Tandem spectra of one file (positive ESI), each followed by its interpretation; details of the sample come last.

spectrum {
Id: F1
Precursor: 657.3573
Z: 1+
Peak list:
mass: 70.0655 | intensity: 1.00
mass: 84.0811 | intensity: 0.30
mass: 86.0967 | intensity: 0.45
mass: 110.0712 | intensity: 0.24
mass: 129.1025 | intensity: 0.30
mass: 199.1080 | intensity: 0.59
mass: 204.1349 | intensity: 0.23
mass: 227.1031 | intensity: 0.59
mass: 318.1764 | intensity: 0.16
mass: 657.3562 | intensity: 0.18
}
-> C28H49N8O10+; most likely C28H48N8O10 as [M+H]+. No structure assigned. Likely class: Polypeptides. Estimated probability 0.99. Observed at 2.5 min.
Assigned peaks: 657.3562 = C28H49N8O10+ precursor; 227.1031 = C10H15N2O4+; 204.1349 = C8H18N3O3+; 199.1080 = C9H15N2O3+; 110.0712 = C5H8N3+; 86.0967 = C5H12N+; 84.0811 = C5H10N+; 70.0655 = C4H8N+
Structure candidates for C28H48N8O10 [M+H]+, most likely first: CCC(C)C(NC(=O)C(CCC(=O)O)NC(=O)C1CCCN1)C(=O)NC(CC(N)=O)C(=O)NCC(=O)NC(CCCCN)C(=O)O (in silico), p=0.05; CC(C)CC(NC(=O)C(CCC(=O)O)NC(=O)C1CCCN1)C(=O)NC(CC(N)=O)C(=O)NCC(=O)NC(CCCCN)C(=O)O (in silico), p=0.05; none of these, p=0.90

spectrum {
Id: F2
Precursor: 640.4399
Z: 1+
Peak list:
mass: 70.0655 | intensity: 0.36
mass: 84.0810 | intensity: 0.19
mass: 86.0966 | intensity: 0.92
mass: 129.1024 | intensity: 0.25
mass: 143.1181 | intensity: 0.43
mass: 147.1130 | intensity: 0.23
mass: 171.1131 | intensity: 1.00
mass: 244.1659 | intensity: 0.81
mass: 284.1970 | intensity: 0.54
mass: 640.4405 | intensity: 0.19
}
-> C31H58N7O7+; most likely C31H57N7O7 as [M+H]+. No structure assigned. Estimated probability 0.99. Observed at 2.5 min.
Assigned peaks: 640.4405 = C31H58N7O7+ precursor; 284.1970 = C14H26N3O3+; 244.1659 = C11H22N3O3+; 171.1131 = C8H15N2O2+; 147.1130 = C6H15N2O2+; 143.1181 = C7H15N2O+; 86.0966 = C5H12N+; 84.0810 = C5H10N+; 70.0655 = C4H8N+

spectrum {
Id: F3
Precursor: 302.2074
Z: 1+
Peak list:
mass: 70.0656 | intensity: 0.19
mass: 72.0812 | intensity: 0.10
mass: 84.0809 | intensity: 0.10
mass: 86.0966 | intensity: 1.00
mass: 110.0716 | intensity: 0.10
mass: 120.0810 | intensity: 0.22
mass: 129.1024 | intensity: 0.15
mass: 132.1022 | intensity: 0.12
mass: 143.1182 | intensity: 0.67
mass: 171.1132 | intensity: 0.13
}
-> C14H28N3O4+; most likely C14H27N3O4 as [M+H]+. No structure assigned. Estimated probability 0.97. Observed at 2.6 min.
Assigned peaks: 171.1132 = C8H15N2O2+; 143.1182 = C7H15N2O+; 132.1022 = C6H14NO2+; 120.0810 = C8H10N+; 110.0716 = C5H8N3+; 86.0966 = C5H12N+; 84.0809 = C5H10N+; 72.0812 = C4H10N+; 70.0656 = C4H8N+

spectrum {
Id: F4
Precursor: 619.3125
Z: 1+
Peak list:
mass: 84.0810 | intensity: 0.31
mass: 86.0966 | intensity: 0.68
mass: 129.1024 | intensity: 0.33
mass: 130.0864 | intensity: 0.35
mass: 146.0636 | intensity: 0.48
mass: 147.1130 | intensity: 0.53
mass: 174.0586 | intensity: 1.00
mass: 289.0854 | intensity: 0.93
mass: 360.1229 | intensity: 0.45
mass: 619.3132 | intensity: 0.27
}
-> C26H47N6O9S+; most likely C26H46N6O9S as [M+H]+. No structure assigned. Estimated probability 0.99. Observed at 2.6 min.
Assigned peaks: 619.3132 = C26H47N6O9S+ precursor; 360.1229 = C14H22N3O6S+; 174.0586 = C7H12NO2S+; 147.1130 = C6H15N2O2+; 146.0636 = C6H12NOS+; 130.0864 = C6H12NO2+; 86.0966 = C5H12N+; 84.0810 = C5H10N+
Structure candidates for C26H46N6O9S [M+H]+, most likely first: CCC(C)C(NC(=O)C(C)NC(=O)C(CC(=O)O)NC(=O)C(CCSC)NC(C)=O)C(=O)NC(CCCCN)C(=O)O (in silico), p=0.15; none of these, p=0.85

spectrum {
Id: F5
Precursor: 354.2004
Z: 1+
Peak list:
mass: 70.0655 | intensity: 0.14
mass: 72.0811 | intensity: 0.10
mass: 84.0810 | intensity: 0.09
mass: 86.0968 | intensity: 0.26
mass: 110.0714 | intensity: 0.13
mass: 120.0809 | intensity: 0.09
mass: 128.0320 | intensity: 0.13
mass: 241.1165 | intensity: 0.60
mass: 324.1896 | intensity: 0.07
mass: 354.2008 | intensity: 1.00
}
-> C15H29N3NaO5+; most likely C15H29N3O5 as [M+Na]+. No structure assigned. Estimated probability 0.93. Observed at 2.6 min.
Assigned peaks: 354.2008 = C15H29N3NaO5+ precursor; 324.1896 = C14H27N3NaO4+ (loss of CH2O); 241.1165 = C9H18N2NaO4+; 128.0320 = C3H7NNaO3+; 120.0809 = C8H10N+; 110.0714 = C5H8N3+; 86.0968 = C5H12N+; 84.0810 = C5H10N+; 72.0811 = C4H10N+; 70.0655 = C4H8N+

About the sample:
Organism or sample type: Mus musculus
MS platform: Q Exactive
This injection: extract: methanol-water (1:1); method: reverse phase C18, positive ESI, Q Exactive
Project: ABX 3D Mouse Plates 1-16
